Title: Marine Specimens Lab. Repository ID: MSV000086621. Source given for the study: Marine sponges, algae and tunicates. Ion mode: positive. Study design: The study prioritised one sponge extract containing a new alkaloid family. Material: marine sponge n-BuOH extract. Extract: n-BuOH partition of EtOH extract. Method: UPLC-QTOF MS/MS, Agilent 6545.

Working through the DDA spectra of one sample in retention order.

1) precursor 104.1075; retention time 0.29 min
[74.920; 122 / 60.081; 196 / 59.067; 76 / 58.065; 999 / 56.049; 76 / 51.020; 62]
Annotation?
The ion is C5H14NO+. Class: Organonitrogen compounds. Estimated probability 1.00.
Fragment ions: m/z 60.081 C3H10N+ (loss of C2H4O); m/z 58.065 C3H8N+ (loss of C2H6O); m/z 56.049 C3H6N+ (loss of C2H8O)

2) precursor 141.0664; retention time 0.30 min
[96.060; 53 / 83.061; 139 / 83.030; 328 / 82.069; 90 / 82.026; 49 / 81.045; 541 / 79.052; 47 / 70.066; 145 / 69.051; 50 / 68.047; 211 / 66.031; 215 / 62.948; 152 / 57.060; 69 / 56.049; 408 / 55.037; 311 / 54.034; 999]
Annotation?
C6H9N2O2+; most likely C6H8N2O2 as [M+H]+. No structure assigned. Estimated probability 0.95.
Fragment ions: m/z 83.061 C4H7N2+ (loss of C2H2O2); m/z 81.045 C4H5N2+ (loss of C2H4O2); m/z 70.066 C4H8N+ (loss of C2HNO2); m/z 56.049 C3H6N+ (loss of C3H3NO2); m/z 54.034 C3H4N+ (loss of C3H5NO2)
Possible structures for C6H8N2O2 [M+H]+ (probability): Methylimidazoleacetic acid, Cn1cnc(CC(=O)O)c1 0.21; something else 0.79

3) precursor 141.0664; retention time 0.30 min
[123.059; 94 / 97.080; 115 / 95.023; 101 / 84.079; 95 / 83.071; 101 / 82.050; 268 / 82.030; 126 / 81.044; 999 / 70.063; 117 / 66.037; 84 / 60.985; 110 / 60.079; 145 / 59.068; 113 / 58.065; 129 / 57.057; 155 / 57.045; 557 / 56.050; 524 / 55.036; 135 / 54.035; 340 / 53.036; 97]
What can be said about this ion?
C6H9N2O2+; most likely C6H8N2O2 as [M+H]+. No structure assigned. Estimated probability 0.94.
Fragment ions: m/z 95.023 C4H3N2O+ (loss of C2H6O); m/z 81.044 C4H5N2+ (loss of C2H4O2); m/z 58.065 C3H8N+ (loss of C3HNO2); m/z 57.045 C2H5N2+ (loss of C4H4O2); m/z 56.050 C3H6N+ (loss of C3H3NO2); m/z 54.035 C3H4N+ (loss of C3H5NO2)

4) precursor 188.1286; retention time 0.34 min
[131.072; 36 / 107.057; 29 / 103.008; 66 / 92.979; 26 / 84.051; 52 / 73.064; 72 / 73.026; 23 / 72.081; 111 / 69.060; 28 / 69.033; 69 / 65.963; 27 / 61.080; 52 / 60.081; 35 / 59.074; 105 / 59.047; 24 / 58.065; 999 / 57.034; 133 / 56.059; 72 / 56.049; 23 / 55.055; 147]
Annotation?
The ion is C9H18NO3+. Estimated probability 0.98.
Fragment ions: m/z 73.064 C4H9O+; m/z 72.081 C4H10N+; m/z 69.033 C4H5O+; m/z 58.065 C3H8N+; m/z 57.034 C3H5O+; m/z 55.055 C4H7+

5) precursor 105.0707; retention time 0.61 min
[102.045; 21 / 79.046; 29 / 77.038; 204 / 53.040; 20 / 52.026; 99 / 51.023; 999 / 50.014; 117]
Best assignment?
The ion is C8H9+. Estimated probability 1.00.
Fragment ions: m/z 77.038 C6H5+ (loss of C2H4); m/z 51.023 C4H3+ (loss of C4H6)

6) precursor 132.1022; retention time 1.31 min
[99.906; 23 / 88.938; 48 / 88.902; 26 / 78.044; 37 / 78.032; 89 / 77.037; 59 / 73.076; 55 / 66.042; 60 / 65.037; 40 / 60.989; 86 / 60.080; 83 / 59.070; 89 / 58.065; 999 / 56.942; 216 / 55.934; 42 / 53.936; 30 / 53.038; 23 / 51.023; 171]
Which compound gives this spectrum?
The ion is C6H14NO2+. Estimated probability 1.00.
Fragment ions: m/z 60.080 C3H10N+ (loss of C3H4O2); m/z 58.065 C3H8N+ (loss of C3H6O2); m/z 51.023 C4H3+ (loss of C2H11NO2)

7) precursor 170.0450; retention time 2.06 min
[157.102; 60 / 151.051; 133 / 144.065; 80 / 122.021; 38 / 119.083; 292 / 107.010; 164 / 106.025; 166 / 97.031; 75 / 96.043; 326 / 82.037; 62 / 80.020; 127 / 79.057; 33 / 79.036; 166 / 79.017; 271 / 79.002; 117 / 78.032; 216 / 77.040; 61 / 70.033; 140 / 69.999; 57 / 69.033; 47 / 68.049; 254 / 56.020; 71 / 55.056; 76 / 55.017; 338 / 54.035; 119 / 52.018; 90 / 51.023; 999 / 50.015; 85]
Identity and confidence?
C7H8NO4+; most likely C7H7NO4 as [M+H]+. No structure assigned. Estimated probability 0.91.
Fragment ions: m/z 96.043 C5H6NO+ (loss of C2H2O3); m/z 79.017 C5H3O+ (loss of C2H5NO3); m/z 79.002 CH3O4+ (loss of C6H5N); m/z 69.033 C4H5O+; m/z 68.049 C4H6N+; m/z 55.017 C3H3O+; m/z 54.035 C3H4N+; m/z 52.018 C3H2N+; m/z 51.023 C4H3+
Possible structures for C7H7NO4 [M+H]+ (probability): Didox, O=C(NO)c1ccc(O)c(O)c1 0.22; 4-(dihydroxymethyl)pyridine-2-carboxylic acid, O=C(O)c1cc(C(O)O)ccn1 0.05; O=C(O)C1=CC(=NO)C(O)C=C1 (in silico) 0.03; something else 0.70

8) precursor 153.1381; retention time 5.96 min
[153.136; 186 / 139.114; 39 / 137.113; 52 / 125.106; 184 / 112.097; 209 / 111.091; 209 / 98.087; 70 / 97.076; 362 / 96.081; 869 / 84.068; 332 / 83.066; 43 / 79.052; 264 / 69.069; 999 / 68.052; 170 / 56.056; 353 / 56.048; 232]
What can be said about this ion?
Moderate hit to 1,8-Diazabicyclo[5.4.0]undec-7-ene, C1CCC2=NCCCN2CC1; C9H16N2 as [M+H]+. The formula is firmer than the structure.
Fragment ions: m/z 125.106 C7H13N2+ (loss of C2H4); m/z 111.091 C6H11N2+ (loss of C3H6); m/z 97.076 C5H9N2+ (loss of C4H8); m/z 96.081 C6H10N+ (loss of C3H7N); m/z 69.069 C5H9+ (loss of C4H8N2); m/z 56.048 C3H6N+ (loss of C6H11N)

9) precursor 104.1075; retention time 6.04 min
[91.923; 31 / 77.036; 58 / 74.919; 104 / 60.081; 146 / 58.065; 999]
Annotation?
The ion is C5H14NO+. Possibly formed in the source. Estimated probability 1.00.
Fragment ions: m/z 60.081 C3H10N+ (loss of C2H4O); m/z 58.065 C3H8N+ (loss of C2H6O)

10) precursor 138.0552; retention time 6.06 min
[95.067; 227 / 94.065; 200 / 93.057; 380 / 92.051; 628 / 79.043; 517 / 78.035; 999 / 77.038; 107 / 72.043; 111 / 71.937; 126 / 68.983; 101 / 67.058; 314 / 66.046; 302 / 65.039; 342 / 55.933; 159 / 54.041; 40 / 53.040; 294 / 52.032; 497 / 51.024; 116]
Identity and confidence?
The ion is C7H8NO2+. Estimated probability 1.00.
Fragment ions: m/z 94.065 C6H8N+ (loss of CO2); m/z 92.051 C6H6N+ (loss of CH2O2); m/z 78.035 C5H4N+ (loss of C2H4O2); m/z 77.038 C6H5+ (loss of CH3NO2); m/z 72.043 C3H6NO+ (loss of C4H2O); m/z 65.039 C5H5+ (loss of C2H3NO2); m/z 51.024 C4H3+ (loss of C3H5NO2)

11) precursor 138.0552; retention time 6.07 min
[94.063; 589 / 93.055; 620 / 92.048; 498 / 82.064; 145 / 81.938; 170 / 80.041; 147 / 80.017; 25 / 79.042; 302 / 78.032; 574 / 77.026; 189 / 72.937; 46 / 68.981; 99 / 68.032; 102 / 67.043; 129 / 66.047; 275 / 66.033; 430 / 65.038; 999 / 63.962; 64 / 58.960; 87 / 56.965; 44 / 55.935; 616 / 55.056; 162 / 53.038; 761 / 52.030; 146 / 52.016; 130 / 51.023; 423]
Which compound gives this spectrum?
The ion is C7H8NO2+. Estimated probability 1.00.
Fragment ions: m/z 92.048 C6H6N+ (loss of CH2O2); m/z 82.064 C5H8N+ (loss of C2O2); m/z 66.033 C4H4N+ (loss of C3H4O2); m/z 65.038 C5H5+ (loss of C2H3NO2); m/z 53.038 C4H5+ (loss of C3H3NO2); m/z 51.023 C4H3+ (loss of C3H5NO2)
